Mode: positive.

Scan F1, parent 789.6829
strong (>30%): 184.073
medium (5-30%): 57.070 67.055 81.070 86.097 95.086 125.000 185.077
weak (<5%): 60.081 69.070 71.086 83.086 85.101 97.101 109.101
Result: Lipid: SM 40:0;O2 (C45H93N2O6P, [M+H]+). tR 491 s.

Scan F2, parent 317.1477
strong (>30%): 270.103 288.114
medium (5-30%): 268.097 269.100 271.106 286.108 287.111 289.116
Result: Not annotated. tR 270 s.

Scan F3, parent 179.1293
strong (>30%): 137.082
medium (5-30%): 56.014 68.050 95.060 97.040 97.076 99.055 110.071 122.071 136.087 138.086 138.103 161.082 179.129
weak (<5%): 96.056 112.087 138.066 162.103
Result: The ion is C9H15N4+. tR 474 s.

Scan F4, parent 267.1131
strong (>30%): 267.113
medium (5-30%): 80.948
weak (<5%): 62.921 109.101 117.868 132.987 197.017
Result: No confident match or formula. tR 259 s.

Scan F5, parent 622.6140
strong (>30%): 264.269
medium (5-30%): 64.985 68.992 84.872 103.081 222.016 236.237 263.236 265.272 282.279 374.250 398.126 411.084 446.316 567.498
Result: ceramide; Cer 18:1;O2/22:0; C40H79NO3; [M+H]+. tR 424 s.

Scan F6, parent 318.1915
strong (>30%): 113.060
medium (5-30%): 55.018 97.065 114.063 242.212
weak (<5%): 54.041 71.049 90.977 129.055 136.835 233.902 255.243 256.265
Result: The ion is C15H28NO6+. tR 264 s.

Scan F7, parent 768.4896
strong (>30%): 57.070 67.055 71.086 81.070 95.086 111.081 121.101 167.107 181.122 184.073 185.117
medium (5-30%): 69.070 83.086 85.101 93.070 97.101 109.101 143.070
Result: [M+NH4]+ of C41H66O12. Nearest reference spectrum Monactin, CCC1CC2CCC(O2)C(C)C(=O)OC(C)CC2CCC(O2)C(C)C(=O)OC(C)CC2CCC(O2)C(C)C(=O)OC(C)CC2CCC(O2)C(C)C(=O)O1; the fit is partial, so an isomer is as likely. Class: Phenylpropanoids and polyketides / Macrolides and analogues. tR 426 s.

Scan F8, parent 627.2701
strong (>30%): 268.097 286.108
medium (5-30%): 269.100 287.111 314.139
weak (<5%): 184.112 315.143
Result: The ion is C36H39N2O8+. Class: Coumarins and derivatives. tR 269 s.
Candidates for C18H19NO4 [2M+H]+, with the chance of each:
- Coumarin 314, CCOC(=O)c1cc2cc3c4c(c2oc1=O)CCCN4CCC3, p=30%
- other, p=70%

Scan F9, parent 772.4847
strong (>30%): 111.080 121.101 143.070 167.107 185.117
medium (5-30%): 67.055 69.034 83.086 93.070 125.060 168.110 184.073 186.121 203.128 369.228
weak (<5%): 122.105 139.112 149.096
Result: C40H70NO13+; most likely C40H66O13 as [M+NH4]+. No structure assigned. Class: Carboxylic acids and derivatives. tR 337 s.
Candidates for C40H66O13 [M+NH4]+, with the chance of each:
- CC(O)CC1CCC(C(C)C(=O)OC(C)CC2CCC(C(C)C(=O)OC(C)CC3CCC(C(C)C(=O)OC(C)CC4CCC(C(C)C(=O)O)O4)O3)O2)O1 (in silico), p=16%
- other, p=84%

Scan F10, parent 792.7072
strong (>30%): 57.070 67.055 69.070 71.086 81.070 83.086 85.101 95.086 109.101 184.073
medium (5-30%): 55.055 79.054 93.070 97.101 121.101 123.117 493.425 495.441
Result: Ion C49H94NO6+; neutral C49H90O6, RDBE 5; structure open. tR 413 s.

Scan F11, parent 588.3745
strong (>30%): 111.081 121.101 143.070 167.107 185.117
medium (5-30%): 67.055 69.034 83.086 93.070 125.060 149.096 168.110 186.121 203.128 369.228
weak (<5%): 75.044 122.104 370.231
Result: C30H54NO10+; most likely C30H50O10 as [M+NH4]+. No structure assigned. Class: Carboxylic acids and derivatives. tR 290 s.
Candidates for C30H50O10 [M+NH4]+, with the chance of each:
- CC(O)CC1CCC(C(C)C(=O)OC(C)CC2CCC(C(C)C(=O)OC(C)CC3CCC(C(C)C(=O)O)O3)O2)O1 (in silico), p=22%
- other, p=78%

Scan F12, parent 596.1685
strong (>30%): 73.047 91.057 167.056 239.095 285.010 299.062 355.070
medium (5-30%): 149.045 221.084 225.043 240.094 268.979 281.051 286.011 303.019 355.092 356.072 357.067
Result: Unassigned. tR 436 s.

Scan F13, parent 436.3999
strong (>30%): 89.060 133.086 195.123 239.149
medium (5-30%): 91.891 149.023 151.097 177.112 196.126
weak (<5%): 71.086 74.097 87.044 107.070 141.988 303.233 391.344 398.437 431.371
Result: C24H54NO5+; most likely C24H50O5 as [M+NH4]+. No structure assigned. Class: Organooxygen compounds. tR 383 s.
Candidates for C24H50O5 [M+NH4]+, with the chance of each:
- 2-[2-[2-(2-hexadecoxyethoxy)ethoxy]ethoxy]ethanol, CCCCCCCCCCCCCCCCOCCOCCOCCOCCO, p=51%
- other, p=49%

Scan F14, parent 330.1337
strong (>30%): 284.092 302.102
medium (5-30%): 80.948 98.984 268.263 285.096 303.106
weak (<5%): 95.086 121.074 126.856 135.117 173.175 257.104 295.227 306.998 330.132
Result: C18H20NO5+; most likely C18H19NO5 as [M+H]+. No structure assigned. tR 273 s.

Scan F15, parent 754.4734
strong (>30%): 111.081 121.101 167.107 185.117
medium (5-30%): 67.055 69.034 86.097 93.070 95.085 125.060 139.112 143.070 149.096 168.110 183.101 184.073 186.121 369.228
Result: C40H68NO12+; most likely C40H64O12 as [M+NH4]+. No structure assigned. Class: Macrolides and analogues. tR 414 s.
Candidates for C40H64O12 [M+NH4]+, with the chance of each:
- Nonactin, CC1CC2CCC(O2)C(C)C(=O)OC(C)CC2CCC(O2)C(C)C(=O)OC(C)CC2CCC(O2)C(C)C(=O)OC(C)CC2CCC(O2)C(C)C(=O)O1, p=30%
- other, p=70%

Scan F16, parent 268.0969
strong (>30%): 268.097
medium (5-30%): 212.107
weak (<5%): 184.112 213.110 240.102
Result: The ion is C16H14NO3+. Class: Coumarins and derivatives. tR 267 s.
Candidates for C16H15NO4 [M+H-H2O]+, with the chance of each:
- Coumarin 343, O=C(O)c1cc2cc3c4c(c2oc1=O)CCCN4CCC3, p=30%
- other, p=70%

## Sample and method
Instrument: Q Exactive
Method: pooled QC mix
Run type: pooled QC
Accession: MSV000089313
